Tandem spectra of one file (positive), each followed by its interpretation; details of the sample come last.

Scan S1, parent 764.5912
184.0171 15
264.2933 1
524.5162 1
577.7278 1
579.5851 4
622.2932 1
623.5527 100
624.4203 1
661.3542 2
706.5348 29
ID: Unknown. Eluted at 18.7 min.

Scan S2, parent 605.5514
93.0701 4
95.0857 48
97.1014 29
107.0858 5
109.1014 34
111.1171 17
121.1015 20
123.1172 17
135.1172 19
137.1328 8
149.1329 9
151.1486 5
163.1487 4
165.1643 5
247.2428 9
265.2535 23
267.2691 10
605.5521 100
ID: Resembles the [M+H-H2O]+ spectrum of DG 34:1 (m/z 577.5190); the precursor differs by +C2H4. (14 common, 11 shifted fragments) Ion formula C39H73O4+. The link is tentative. Eluted at 19.3 min.
Peaks:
  605.5521 = precursor
  267.2691 = C18H35O+
  265.2535 = C18H33O+
  247.2428 = C18H31+
  165.1643 = C12H21+
  163.1487 = C12H19+
  151.1486 = C11H19+
  149.1329 = C11H17+
  137.1328 = C10H17+
  135.1172 = C10H15+
  123.1172 = C9H15+
  121.1015 = C9H13+
  111.1171 = C8H15+
  109.1014 = C8H13+
  107.0858 = C8H11+
  97.1014 = C7H13+
  95.0857 = C7H11+
  93.0701 = C7H9+

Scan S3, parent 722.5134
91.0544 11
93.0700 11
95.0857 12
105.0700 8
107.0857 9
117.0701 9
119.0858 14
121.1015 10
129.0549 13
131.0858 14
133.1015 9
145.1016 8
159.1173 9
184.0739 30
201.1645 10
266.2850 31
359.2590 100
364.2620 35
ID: C41H72NO7P, seen as [M+H]+: PE O-36:6. Belongs to ether phosphatidylethanolamine. Eluted at 19.3 min.
Peaks:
  364.2620 = C18H39NO4P+
  359.2590 = C23H35O3+
  266.2850 = C18H36N+
  201.1645 = C15H21+
  184.0739 = C5H15NO4P+
  159.1173 = C12H15+
  145.1016 = C11H13+
  133.1015 = C10H13+
  131.0858 = C10H11+
  129.0549 = C6H9O3+
  121.1015 = C9H13+
  119.0858 = C9H11+
  117.0701 = C9H9+
  107.0857 = C8H11+
  105.0700 = C8H9+
  95.0857 = C7H11+
  93.0700 = C7H9+
  91.0544 = C7H7+

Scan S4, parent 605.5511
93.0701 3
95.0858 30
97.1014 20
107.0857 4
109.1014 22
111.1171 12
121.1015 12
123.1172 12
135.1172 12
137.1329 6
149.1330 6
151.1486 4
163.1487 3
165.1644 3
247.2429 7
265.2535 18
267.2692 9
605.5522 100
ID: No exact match. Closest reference: DG 34:1 ([M+H-H2O]+ 577.5190), shifted by +28.0313 (+C2H4). 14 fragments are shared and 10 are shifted. Ion formula C39H73O4+. The formula is firmer than the structure. Eluted at 19.5 min.
Peaks:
  605.5522 = precursor
  267.2692 = C18H35O+
  265.2535 = C18H33O+
  247.2429 = C18H31+
  165.1644 = C12H21+
  163.1487 = C12H19+
  151.1486 = C11H19+
  149.1330 = C11H17+
  137.1329 = C10H17+
  135.1172 = C10H15+
  123.1172 = C9H15+
  121.1015 = C9H13+
  111.1171 = C8H15+
  109.1014 = C8H13+
  107.0857 = C8H11+
  97.1014 = C7H13+
  95.0858 = C7H11+
  93.0701 = C7H9+

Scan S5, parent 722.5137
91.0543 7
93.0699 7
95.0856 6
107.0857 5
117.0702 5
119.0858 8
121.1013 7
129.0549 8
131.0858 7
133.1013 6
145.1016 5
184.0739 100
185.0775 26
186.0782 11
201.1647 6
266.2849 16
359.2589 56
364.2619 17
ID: Composition C41H73NO7P+; not identified further. Class: Glycerophospholipids. Estimated probability 1.00. Eluted at 19.5 min.
Peaks:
  364.2619 = C18H39NO4P+
  359.2589 = C23H35O3+
  266.2849 = C18H36N+
  201.1647 = C15H21+
  184.0739 = C5H15NO4P+
  145.1016 = C11H13+
  133.1013 = C10H13+
  131.0858 = C10H11+
  129.0549 = C6H9O3+
  121.1013 = C9H13+
  119.0858 = C9H11+
  117.0702 = C9H9+
  107.0857 = C8H11+
  95.0856 = C7H11+
  93.0699 = C7H9+
  91.0543 = C7H7+

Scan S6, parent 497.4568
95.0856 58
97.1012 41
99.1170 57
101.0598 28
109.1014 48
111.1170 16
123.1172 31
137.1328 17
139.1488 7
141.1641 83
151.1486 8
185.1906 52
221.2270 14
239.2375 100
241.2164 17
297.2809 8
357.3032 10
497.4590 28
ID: Tentative composition C31H61O4+. Estimated probability 0.50. Eluted at 19.8 min.
Peaks:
  497.4590 = precursor
  241.2164 = C15H29O2+
  239.2375 = C16H31O+
  221.2270 = C16H29+
  185.1906 = C12H25O+
  151.1486 = C11H19+
  141.1641 = C10H21+
  139.1488 = C10H19+
  137.1328 = C10H17+
  123.1172 = C9H15+
  111.1170 = C8H15+
  109.1014 = C8H13+
  101.0598 = C5H9O2+
  99.1170 = C7H15+
  97.1012 = C7H13+
  95.0856 = C7H11+

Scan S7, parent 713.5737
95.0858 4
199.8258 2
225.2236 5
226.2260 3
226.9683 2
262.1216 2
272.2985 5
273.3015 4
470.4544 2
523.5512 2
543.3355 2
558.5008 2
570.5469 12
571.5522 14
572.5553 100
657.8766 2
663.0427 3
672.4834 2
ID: Not annotated. Eluted at 20.4 min.

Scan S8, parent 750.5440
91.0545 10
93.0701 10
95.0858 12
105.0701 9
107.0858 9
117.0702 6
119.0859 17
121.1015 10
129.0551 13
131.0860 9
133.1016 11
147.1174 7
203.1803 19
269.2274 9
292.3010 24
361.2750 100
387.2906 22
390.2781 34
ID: Composition C43H77NO7P+; not identified further. Class: Glycerophospholipids. Estimated probability 1.00. Eluted at 20.7 min.
Peaks:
  390.2781 = C20H41NO4P+
  387.2906 = C25H39O3+
  361.2750 = C23H37O3+
  292.3010 = C20H38N+
  269.2274 = C20H29+
  203.1803 = C15H23+
  147.1174 = C11H15+
  133.1016 = C10H13+
  131.0860 = C10H11+
  129.0551 = C6H9O3+
  121.1015 = C9H13+
  119.0859 = C9H11+
  117.0702 = C9H9+
  107.0858 = C8H11+
  105.0701 = C8H9+
  95.0858 = C7H11+
  93.0701 = C7H9+
  91.0545 = C7H7+

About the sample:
Organism: Homo sapiens
Instrument: LTQ Orbitrap Velos
Run details: strain: HEK293T-ACE2; treatment: SARS-CoV-2 infection (USA-WA1/2020); material: cells
Project: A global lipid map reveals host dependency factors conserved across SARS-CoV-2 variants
